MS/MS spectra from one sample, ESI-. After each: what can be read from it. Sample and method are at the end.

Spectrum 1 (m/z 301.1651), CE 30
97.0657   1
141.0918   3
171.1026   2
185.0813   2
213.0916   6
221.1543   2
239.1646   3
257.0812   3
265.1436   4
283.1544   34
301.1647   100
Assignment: Likely formula C15H26O6 ([M-H]-, ion C15H25O6-). Estimated probability 0.99. Retention time: 3.8 min.
Annotated peaks: 97.0657 = C6H9O- | 141.0918 = C8H13O2- | 171.1026 = C9H15O3- | 185.0813 = C9H13O4- | 213.0916 = C14H13O2- (loss of CH12O4) | 221.1543 = C14H21O2- (loss of CH4O4) | 239.1646 = C14H23O3- (loss of CH2O3) | 265.1436 = C15H21O4- (loss of 2 H2O) | 283.1544 = C15H23O5- (loss of H2O) | 301.1647 = C15H25O6- (precursor)

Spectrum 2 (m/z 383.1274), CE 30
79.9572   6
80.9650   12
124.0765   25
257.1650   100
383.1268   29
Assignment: The ion is best explained as C17H23N2O6S-. Retention time: 3.8 min.
Annotated peaks: 80.9650 = HO3S- | 124.0765 = C7H10NO- | 257.1650 = C16H21N2O- | 383.1268 = C17H23N2O6S- (precursor)

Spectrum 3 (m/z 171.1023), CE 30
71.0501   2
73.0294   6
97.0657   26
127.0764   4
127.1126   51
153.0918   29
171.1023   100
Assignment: Ion formula C9H15O3-; adduct and structure open. Estimated probability 1.00. Retention time: 3.8 min.
Annotated peaks: 71.0501 = C4H7O- | 73.0294 = C3H5O2- (loss of C6H10O) | 97.0657 = C6H9O- (loss of C3H6O2) | 127.0764 = C7H11O2- (loss of C2H4O) | 127.1126 = C8H15O- (loss of CO2) | 153.0918 = C9H13O2- (loss of H2O) | 171.1023 = C9H15O3- (precursor)

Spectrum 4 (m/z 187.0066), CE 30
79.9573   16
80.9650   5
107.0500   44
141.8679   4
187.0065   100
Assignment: Ion formula C7H7O4S-; adduct and structure open. Class: Organic sulfuric acids and derivatives. Estimated probability 1.00. Retention time: 3.8 min.
Annotated peaks: 80.9650 = HO3S- | 107.0500 = C7H7O- (loss of SO3) | 187.0065 = C7H7O4S- (precursor)

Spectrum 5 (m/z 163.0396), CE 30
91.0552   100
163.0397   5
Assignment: Likely formula C9H8O3 ([M-H]-, ion C9H7O3-). Estimated probability 0.96. Retention time: 3.8 min.
Chance of each structure for C9H8O3 [M-H]-: Phenylpyruvic acid, O=C(O)C(=O)Cc1ccccc1 38% | not listed 62%
Annotated peaks: 91.0552 = C7H7- (loss of C2O3) | 163.0397 = C9H7O3- (precursor)

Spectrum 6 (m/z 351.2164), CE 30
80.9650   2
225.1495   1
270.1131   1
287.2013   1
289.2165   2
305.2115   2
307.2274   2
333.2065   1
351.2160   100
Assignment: Ion formula C20H31O5-; adduct and structure open. Estimated probability 1.00. Retention time: 3.8 min.
Annotated peaks: 225.1495 = C13H21O3- | 287.2013 = C19H27O2- (loss of CH2O2 + H2O) | 289.2165 = C19H29O2- (loss of CH2O3) | 305.2115 = C19H29O3- (loss of CH2O2) | 307.2274 = C19H31O3- (loss of CO2) | 333.2065 = C20H29O4- (loss of H2O) | 351.2160 = C20H31O5- (precursor)

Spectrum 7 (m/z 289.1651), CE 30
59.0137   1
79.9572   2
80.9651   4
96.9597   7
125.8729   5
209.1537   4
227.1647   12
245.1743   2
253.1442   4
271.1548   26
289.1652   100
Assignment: Likely formula C14H26O6 ([M-H]-, ion C14H25O6-). Class: Fatty Acyls. Estimated probability 0.99. Retention time: 3.8 min.
Annotated peaks: 59.0137 = C2H3O2- | 209.1537 = C13H21O2- (loss of CH4O4) | 227.1647 = C13H23O3- (loss of CH2O3) | 253.1442 = C14H21O4- (loss of 2 H2O) | 271.1548 = C14H23O5- (loss of H2O) | 289.1652 = C14H25O6- (precursor)

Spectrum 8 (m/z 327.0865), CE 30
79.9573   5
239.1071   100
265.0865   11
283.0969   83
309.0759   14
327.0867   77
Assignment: Likely formula C18H16O6 ([M-H]-, ion C18H15O6-). Estimated probability 0.99. Retention time: 3.8 min.
Chance of each structure for C18H16O6 [M-H]-: 2,4-bis(4-hydroxyphenyl)cyclobutane-1,3-dicarboxylic acid, O=C(O)C1C(c2ccc(O)cc2)C(C(=O)O)C1c1ccc(O)cc1 28% | O=C(O)C1C(C(=O)O)C(c2ccc(O)cc2)C1c1ccc(O)cc1 8% | 2,4-bis(3-hydroxyphenyl)cyclobutane-1,3-dicarboxylic acid, O=C(O)C1C(c2cccc(O)c2)C(C(=O)O)C1c1cccc(O)c1 6% | 2,4-bis(2-hydroxyphenyl)cyclobutane-1,3-dicarboxylic acid, O=C(O)C1C(c2ccccc2O)C(C(=O)O)C1c1ccccc1O 4% | not listed 54%
Annotated peaks: 239.1071 = C16H15O2- (loss of C2O4) | 265.0865 = C17H13O3- (loss of CH2O3) | 283.0969 = C17H15O4- (loss of CO2) | 309.0759 = C18H13O5- (loss of H2O) | 327.0867 = C18H15O6- (precursor)

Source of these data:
Organism or sample type: Mus musculus
MS platform: Thermo Orbitrap Exploris 120
Treatment: saline control (gavage)
Material: ileal contents
Extract: 80% methanol-water
Time: 8 weeks
Strain: C57BL/6J
Dose: 0 mg/kg
Study: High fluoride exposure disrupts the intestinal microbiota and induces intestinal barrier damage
